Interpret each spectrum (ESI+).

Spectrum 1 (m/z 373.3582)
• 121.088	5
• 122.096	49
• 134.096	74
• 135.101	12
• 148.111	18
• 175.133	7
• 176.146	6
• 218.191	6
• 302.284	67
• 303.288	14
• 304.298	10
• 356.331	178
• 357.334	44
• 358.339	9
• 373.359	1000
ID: Composition C25H45N2+; not identified further. Elutes at 8.3 min.
Peaks:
- m/z 373.359 precursor
- m/z 356.331 C25H42N+
- m/z 304.298 C21H38N+
- m/z 302.284 C21H36N+
- m/z 134.096 C9H12N+
- m/z 122.096 C8H12N+

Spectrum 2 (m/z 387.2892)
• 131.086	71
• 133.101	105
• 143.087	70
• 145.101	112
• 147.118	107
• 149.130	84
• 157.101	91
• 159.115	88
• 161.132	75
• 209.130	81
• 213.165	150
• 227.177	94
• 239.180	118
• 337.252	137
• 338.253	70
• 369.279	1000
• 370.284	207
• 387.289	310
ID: Composition C25H39O3+; not identified further. Elutes at 5.9 min.
Peaks:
- m/z 387.289 precursor
- m/z 369.279 C25H37O2+
- m/z 337.252 C24H33O+
- m/z 239.180 C18H23+
- m/z 213.165 C16H21+
- m/z 161.132 C12H17+
- m/z 157.101 C12H13+
- m/z 145.101 C11H13+
- m/z 133.101 C10H13+
- m/z 131.086 C10H11+

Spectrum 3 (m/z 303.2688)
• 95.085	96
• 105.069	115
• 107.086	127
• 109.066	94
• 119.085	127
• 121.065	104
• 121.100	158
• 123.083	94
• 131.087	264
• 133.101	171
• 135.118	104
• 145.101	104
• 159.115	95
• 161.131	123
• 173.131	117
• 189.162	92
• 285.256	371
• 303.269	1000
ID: Composition C21H35O+; not identified further. Elutes at 8.6 min.
Peaks:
- m/z 303.269 precursor
- m/z 285.256 C21H33+
- m/z 161.131 C12H17+
- m/z 145.101 C11H13+
- m/z 133.101 C10H13+
- m/z 121.065 C8H9O+
- m/z 119.085 C9H11+
- m/z 107.086 C8H11+
- m/z 105.069 C8H9+
- m/z 95.085 C7H11+

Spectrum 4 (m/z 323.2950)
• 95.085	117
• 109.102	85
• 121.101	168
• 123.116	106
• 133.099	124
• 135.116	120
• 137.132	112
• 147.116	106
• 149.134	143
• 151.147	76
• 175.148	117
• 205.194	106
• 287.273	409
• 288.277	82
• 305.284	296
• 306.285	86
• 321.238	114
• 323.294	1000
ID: Composition C21H39O2+; not identified further. Elutes at 8.3 min.
Peaks:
- m/z 323.294 precursor
- m/z 305.284 C21H37O+
- m/z 287.273 C21H35+
- m/z 205.194 C15H25+
- m/z 175.148 C13H19+
- m/z 151.147 C11H19+
- m/z 147.116 C11H15+
- m/z 137.132 C10H17+
- m/z 135.116 C10H15+
- m/z 123.116 C9H15+
- m/z 121.101 C9H13+
- m/z 95.085 C7H11+

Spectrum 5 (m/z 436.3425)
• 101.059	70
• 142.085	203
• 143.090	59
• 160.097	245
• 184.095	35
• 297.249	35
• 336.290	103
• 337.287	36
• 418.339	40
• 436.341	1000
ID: Composition C26H46NO4+; not identified further. Elutes at 5.7 min.
Peaks:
- m/z 436.341 precursor
- m/z 337.287 C25H37+
- m/z 336.290 C21H38NO2+
- m/z 160.097 C7H14NO3+
- m/z 101.059 C5H9O2+

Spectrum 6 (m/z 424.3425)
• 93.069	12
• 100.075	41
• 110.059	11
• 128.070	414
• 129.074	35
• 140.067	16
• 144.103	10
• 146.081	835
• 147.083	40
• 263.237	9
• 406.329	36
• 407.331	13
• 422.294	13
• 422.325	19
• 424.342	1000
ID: Best ion formula, uncertain: C25H46NO4+. Elutes at 6.8 min.
Peaks:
- m/z 424.342 precursor
- m/z 406.329 C25H44NO3+
- m/z 146.081 C6H12NO3+
- m/z 128.070 C6H10NO2+
- m/z 100.075 C5H10NO+

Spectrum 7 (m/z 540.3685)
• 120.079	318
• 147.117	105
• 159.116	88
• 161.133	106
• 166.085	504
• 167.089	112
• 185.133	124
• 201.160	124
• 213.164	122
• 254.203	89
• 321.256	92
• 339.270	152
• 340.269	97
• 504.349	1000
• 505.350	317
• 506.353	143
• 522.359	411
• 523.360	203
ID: [M+H]+ of C33H49NO5: Phe-DCA, CC(CCC(=O)NC(Cc1ccccc1)C(=O)O)C1CCC2C3CCC4CC(O)CCC4(C)C3CC(O)C12C, or an isomer much like it. Elutes at 6.3 min.
Peaks:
- m/z 522.359 C33H48NO4+
- m/z 504.349 C33H46NO3+
- m/z 339.270 C24H35O+
- m/z 321.256 C24H33+
- m/z 213.164 C16H21+
- m/z 185.133 C14H17+
- m/z 161.133 C12H17+
- m/z 159.116 C12H15+
- m/z 147.117 C11H15+

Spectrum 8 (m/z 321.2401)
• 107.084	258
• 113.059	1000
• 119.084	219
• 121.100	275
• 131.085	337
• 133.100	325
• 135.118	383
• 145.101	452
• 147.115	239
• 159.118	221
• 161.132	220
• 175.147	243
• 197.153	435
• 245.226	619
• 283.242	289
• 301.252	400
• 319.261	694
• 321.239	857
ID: Composition C18H34NaO3+; not identified further. Another ion of the same compound would help confirm this. Elutes at 8.3 min.
Peaks:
- m/z 321.239 precursor
- m/z 245.226 C18H29+
- m/z 197.153 C12H21O2+
- m/z 175.147 C13H19+
- m/z 161.132 C12H17+
- m/z 159.118 C12H15+
- m/z 145.101 C11H13+
- m/z 131.085 C10H11+
- m/z 121.100 C9H13+
- m/z 119.084 C9H11+
- m/z 113.059 C6H9O2+

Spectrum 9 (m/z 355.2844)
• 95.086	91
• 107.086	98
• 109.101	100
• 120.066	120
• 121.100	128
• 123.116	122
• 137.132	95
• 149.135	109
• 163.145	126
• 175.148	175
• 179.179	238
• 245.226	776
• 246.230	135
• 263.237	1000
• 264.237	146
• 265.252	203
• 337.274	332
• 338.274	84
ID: Composition C21H39O4+; not identified further. Elutes at 7.2 min.
Peaks:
- m/z 337.274 C21H37O3+
- m/z 265.252 C18H33O+
- m/z 263.237 C18H31O+
- m/z 245.226 C18H29+
- m/z 179.179 C13H23+
- m/z 175.148 C13H19+
- m/z 137.132 C10H17+
- m/z 123.116 C9H15+
- m/z 121.100 C9H13+
- m/z 109.101 C8H13+
- m/z 107.086 C8H11+
- m/z 95.086 C7H11+

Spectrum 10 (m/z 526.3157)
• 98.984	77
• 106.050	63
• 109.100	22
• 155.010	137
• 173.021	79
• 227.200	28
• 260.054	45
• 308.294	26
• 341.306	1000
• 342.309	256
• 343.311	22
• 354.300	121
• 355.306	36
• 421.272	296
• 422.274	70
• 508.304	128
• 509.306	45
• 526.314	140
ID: Composition C24H49NO9P+; not identified further. Likely class: Glycerophospholipids. Elutes at 7.7 min.
Peaks:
- m/z 526.314 precursor
- m/z 508.304 C24H47NO8P+
- m/z 421.272 C21H42O6P+
- m/z 354.300 C21H40NO3+
- m/z 341.306 C21H41O3+
- m/z 173.021 C3H10O6P+
- m/z 155.010 C3H8O5P+
- m/z 106.050 C3H8NO3+
- m/z 98.984 H4O4P+

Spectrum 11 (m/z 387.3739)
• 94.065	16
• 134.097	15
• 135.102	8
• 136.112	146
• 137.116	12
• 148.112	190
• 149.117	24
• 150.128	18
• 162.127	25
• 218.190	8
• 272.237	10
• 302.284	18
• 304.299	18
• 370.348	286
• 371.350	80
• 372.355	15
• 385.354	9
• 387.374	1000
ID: Composition C26H47N2+; not identified further. Elutes at 8.6 min.
Peaks:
- m/z 387.374 precursor
- m/z 370.348 C26H44N+
- m/z 304.299 C21H38N+
- m/z 302.284 C21H36N+
- m/z 162.127 C11H16N+
- m/z 150.128 C10H16N+
- m/z 148.112 C10H14N+
- m/z 136.112 C9H14N+
- m/z 134.097 C9H12N+
- m/z 94.065 C6H8N+

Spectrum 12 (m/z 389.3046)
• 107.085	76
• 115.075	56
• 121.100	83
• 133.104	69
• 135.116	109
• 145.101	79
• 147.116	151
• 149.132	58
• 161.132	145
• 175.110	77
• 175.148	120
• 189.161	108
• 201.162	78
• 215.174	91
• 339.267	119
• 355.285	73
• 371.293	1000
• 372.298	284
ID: Composition C25H41O3+; not identified further. Likely class: Steroids and steroid derivatives. Elutes at 7.6 min.
Peaks:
- m/z 371.293 C25H39O2+
- m/z 339.267 C24H35O+
- m/z 201.162 C15H21+
- m/z 175.148 C13H19+
- m/z 161.132 C12H17+
- m/z 149.132 C11H17+
- m/z 147.116 C11H15+
- m/z 145.101 C11H13+
- m/z 135.116 C10H15+
- m/z 121.100 C9H13+
- m/z 115.075 C6H11O2+
- m/z 107.085 C8H11+

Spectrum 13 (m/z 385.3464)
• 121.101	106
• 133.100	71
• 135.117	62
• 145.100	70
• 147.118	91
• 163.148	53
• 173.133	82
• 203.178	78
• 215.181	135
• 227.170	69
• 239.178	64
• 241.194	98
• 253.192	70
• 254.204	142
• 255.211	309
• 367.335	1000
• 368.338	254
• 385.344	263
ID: Composition C27H45O+; not identified further. Elutes at 7.7 min.
Peaks:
- m/z 385.344 precursor
- m/z 367.335 C27H43+
- m/z 255.211 C19H27+
- m/z 254.204 C19H26+•
- m/z 241.194 C18H25+
- m/z 203.178 C15H23+
- m/z 173.133 C13H17+
- m/z 163.148 C12H19+
- m/z 135.117 C10H15+
- m/z 133.100 C10H13+
- m/z 121.101 C9H13+

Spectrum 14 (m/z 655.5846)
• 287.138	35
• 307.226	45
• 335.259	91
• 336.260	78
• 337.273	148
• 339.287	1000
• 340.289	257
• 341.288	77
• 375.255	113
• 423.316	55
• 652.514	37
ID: Composition C38H80NaO6+; not identified further. Elutes at 8.9 min.
Peaks:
- m/z 339.287 C19H40NaO3+

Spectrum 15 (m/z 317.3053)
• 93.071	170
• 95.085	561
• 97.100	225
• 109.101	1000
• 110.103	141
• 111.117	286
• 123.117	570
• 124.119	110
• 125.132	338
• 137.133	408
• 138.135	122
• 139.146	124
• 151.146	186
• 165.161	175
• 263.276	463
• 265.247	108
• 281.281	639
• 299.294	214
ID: Ion C19H41O3+, likely [M+H]+ of C19H40O3; structure open. Elutes at 8.8 min.
Peaks:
- m/z 299.294 C19H39O2+
- m/z 125.132 C9H17+
- m/z 123.117 C9H15+
- m/z 111.117 C8H15+
- m/z 109.101 C8H13+
- m/z 95.085 C7H11+
- m/z 93.071 C7H9+

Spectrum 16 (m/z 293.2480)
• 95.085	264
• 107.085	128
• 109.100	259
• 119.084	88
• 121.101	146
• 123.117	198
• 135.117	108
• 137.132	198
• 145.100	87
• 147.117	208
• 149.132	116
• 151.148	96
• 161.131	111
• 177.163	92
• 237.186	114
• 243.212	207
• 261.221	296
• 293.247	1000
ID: Ion C19H33O2+, likely [M+H]+ of C19H32O2; structure open. Elutes at 8.3 min.
Peaks:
- m/z 293.247 precursor
- m/z 261.221 C18H29O+
- m/z 237.186 C15H25O2+
- m/z 177.163 C13H21+
- m/z 151.148 C11H19+
- m/z 149.132 C11H17+
- m/z 147.117 C11H15+
- m/z 145.100 C11H13+
- m/z 137.132 C10H17+
- m/z 135.117 C10H15+
- m/z 123.117 C9H15+
- m/z 121.101 C9H13+
- m/z 119.084 C9H11+
- m/z 109.100 C8H13+
- m/z 107.085 C8H11+
- m/z 95.085 C7H11+

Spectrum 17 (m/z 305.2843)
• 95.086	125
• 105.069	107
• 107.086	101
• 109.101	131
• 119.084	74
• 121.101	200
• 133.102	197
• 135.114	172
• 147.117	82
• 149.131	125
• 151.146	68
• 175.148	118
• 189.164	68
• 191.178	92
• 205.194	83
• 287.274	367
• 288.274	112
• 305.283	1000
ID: Composition C21H37O+; not identified further. Elutes at 8.3 min.
Peaks:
- m/z 305.283 precursor
- m/z 287.274 C21H35+
- m/z 205.194 C15H25+
- m/z 189.164 C14H21+
- m/z 175.148 C13H19+
- m/z 149.131 C11H17+
- m/z 147.117 C11H15+
- m/z 133.102 C10H13+
- m/z 121.101 C9H13+
- m/z 119.084 C9H11+
- m/z 109.101 C8H13+
- m/z 107.086 C8H11+
- m/z 105.069 C8H9+
- m/z 95.086 C7H11+

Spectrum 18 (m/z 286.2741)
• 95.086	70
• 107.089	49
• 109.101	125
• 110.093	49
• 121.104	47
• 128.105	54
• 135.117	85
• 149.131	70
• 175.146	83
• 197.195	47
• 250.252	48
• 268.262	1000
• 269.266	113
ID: Ion C17H36NO2+, likely [M+H]+ of C17H35NO2; structure open. Elutes at 5.7 min.
Peaks:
- m/z 268.262 C17H34NO+
- m/z 250.252 C17H32N+
- m/z 135.117 C10H15+
- m/z 109.101 C8H13+
- m/z 95.086 C7H11+

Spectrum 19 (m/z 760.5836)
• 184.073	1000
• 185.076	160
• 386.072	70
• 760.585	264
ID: Ion C42H83NO8P+, likely [M+H]+ of C42H82NO8P; structure open. Likely class: Glycerophospholipids. Elutes at 7.7 min.
Peaks:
- m/z 760.585 precursor
- m/z 184.073 C5H15NO4P+

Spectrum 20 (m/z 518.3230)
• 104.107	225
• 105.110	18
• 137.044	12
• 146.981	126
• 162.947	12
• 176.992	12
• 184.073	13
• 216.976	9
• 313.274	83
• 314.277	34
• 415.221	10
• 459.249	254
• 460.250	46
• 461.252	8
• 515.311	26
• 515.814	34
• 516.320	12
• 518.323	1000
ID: Composition C24H50NNaO7P+; not identified further. Likely class: Glycerophospholipids. Elutes at 6.9 min.
Peaks:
- m/z 518.323 precursor
- m/z 459.249 C21H41NaO7P+
- m/z 313.274 C19H37O3+
- m/z 176.992 C3H7NaO5P+
- m/z 146.981 C2H5NaO4P+
- m/z 104.107 C5H14NO+

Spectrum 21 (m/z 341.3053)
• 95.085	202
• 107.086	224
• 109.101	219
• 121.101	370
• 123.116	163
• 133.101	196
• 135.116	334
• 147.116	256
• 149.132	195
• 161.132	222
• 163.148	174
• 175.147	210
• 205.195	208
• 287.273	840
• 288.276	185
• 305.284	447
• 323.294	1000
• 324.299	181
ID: Composition C21H41O3+; not identified further. Elutes at 8.3 min.
Peaks:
- m/z 323.294 C21H39O2+
- m/z 305.284 C21H37O+
- m/z 287.273 C21H35+
- m/z 175.147 C13H19+
- m/z 163.148 C12H19+
- m/z 161.132 C12H17+
- m/z 149.132 C11H17+
- m/z 147.116 C11H15+
- m/z 135.116 C10H15+
- m/z 133.101 C10H13+
- m/z 123.116 C9H15+
- m/z 121.101 C9H13+
- m/z 109.101 C8H13+
- m/z 107.086 C8H11+
- m/z 95.085 C7H11+

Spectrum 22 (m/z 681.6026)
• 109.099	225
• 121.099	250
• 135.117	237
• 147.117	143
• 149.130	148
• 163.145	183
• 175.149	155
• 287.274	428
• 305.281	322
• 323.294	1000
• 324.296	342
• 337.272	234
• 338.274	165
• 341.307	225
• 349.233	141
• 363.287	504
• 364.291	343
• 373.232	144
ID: Composition C42H81O6+; not identified further. Elutes at 8.4 min.
Peaks:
- m/z 363.287 C23H39O3+
- m/z 341.307 C21H41O3+
- m/z 337.272 C21H37O3+
- m/z 323.294 C21H39O2+
- m/z 287.274 C21H35+
- m/z 175.149 C13H19+
- m/z 147.117 C11H15+
- m/z 135.117 C10H15+

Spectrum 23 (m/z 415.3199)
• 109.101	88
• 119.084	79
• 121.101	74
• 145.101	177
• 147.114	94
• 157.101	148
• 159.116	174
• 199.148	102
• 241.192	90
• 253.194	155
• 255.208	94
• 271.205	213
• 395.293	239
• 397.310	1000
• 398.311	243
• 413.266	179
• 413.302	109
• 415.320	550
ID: Composition C27H43O3+; not identified further. Elutes at 6.2 min.
Peaks:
- m/z 415.320 precursor
- m/z 397.310 C27H41O2+
- m/z 271.205 C19H27O+
- m/z 253.194 C19H25+
- m/z 199.148 C15H19+
- m/z 159.116 C12H15+
- m/z 157.101 C12H13+
- m/z 145.101 C11H13+
- m/z 121.101 C9H13+
- m/z 109.101 C8H13+

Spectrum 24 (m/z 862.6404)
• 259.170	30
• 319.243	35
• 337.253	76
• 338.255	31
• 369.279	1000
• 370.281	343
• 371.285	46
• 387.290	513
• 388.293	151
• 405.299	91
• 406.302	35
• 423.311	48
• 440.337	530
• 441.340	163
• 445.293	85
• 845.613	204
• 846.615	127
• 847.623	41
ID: Composition C50H88NO10+; not identified further. Another ion of the same compound would help confirm this. Elutes at 5.9 min.
Peaks:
- m/z 846.615 C50H86O10+•
- m/z 845.613 C50H85O10+
- m/z 445.293 C27H41O5+
- m/z 440.337 C25H46NO5+
- m/z 423.311 C25H43O5+
- m/z 405.299 C25H41O4+
- m/z 387.290 C25H39O3+
- m/z 369.279 C25H37O2+
- m/z 337.253 C24H33O+

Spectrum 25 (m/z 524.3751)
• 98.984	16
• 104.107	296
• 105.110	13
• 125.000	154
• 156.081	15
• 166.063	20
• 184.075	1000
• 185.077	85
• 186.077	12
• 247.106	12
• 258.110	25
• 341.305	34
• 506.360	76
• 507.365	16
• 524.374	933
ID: Composition C26H55NO7P+; not identified further. Likely class: Glycerophospholipids. Elutes at 8.0 min.
Peaks:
- m/z 524.374 precursor
- m/z 506.360 C26H53NO6P+
- m/z 184.075 C12H10NO+
- m/z 125.000 C2H6O4P+
- m/z 104.107 C5H14NO+

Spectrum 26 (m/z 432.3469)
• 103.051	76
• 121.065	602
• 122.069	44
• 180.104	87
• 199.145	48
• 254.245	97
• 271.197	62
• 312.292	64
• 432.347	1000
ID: Composition C27H46NO3+; not identified further. Elutes at 6.5 min.
Peaks:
- m/z 432.347 precursor
- m/z 121.065 C8H9O+

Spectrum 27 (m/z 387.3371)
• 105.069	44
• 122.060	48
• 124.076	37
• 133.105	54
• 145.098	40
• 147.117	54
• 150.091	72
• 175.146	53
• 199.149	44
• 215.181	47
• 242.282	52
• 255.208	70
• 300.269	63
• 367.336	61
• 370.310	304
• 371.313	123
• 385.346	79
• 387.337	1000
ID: Composition C25H43N2O+; not identified further. Elutes at 7.1 min.
Peaks:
- m/z 387.337 precursor
- m/z 370.310 C25H40NO+
- m/z 300.269 C21H34N+
- m/z 150.091 C9H12NO+
- m/z 147.117 C11H15+
- m/z 124.076 C7H10NO+
- m/z 122.060 C7H8NO+
- m/z 105.069 C8H9+

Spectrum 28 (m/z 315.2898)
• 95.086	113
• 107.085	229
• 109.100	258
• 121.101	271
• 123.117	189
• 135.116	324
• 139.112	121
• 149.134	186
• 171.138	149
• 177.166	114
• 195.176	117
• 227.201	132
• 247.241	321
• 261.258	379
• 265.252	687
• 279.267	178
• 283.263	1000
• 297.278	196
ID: Ion C19H39O3+, likely [M+H]+ of C19H38O3; structure open. Likely class: Fatty Acyls. Elutes at 8.1 min.
Peaks:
- m/z 297.278 C19H37O2+
- m/z 283.263 C18H35O2+
- m/z 279.267 C19H35O+
- m/z 265.252 C18H33O+
- m/z 261.258 C19H33+
- m/z 247.241 C18H31+
- m/z 227.201 C14H27O2+
- m/z 171.138 C10H19O2+
- m/z 139.112 C9H15O+
- m/z 135.116 C10H15+
- m/z 123.117 C9H15+
- m/z 121.101 C9H13+
- m/z 109.100 C8H13+
- m/z 107.085 C8H11+
- m/z 95.086 C7H11+

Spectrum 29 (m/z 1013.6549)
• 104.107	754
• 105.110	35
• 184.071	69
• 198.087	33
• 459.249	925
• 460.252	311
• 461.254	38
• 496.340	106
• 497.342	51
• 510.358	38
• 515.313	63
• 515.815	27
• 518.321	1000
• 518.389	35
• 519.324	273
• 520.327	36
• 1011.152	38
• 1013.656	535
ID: Composition C48H100N2NaO14P2+; not identified further. Elutes at 6.9 min.
Peaks:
- m/z 1013.656 precursor
- m/z 104.107 C5H14NO+

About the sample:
Organism: Homo sapiens
Acquired on: maXis
Study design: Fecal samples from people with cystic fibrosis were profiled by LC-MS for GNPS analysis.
Clinical group: cystic fibrosis
Material: feces
Title: CF Fecal study
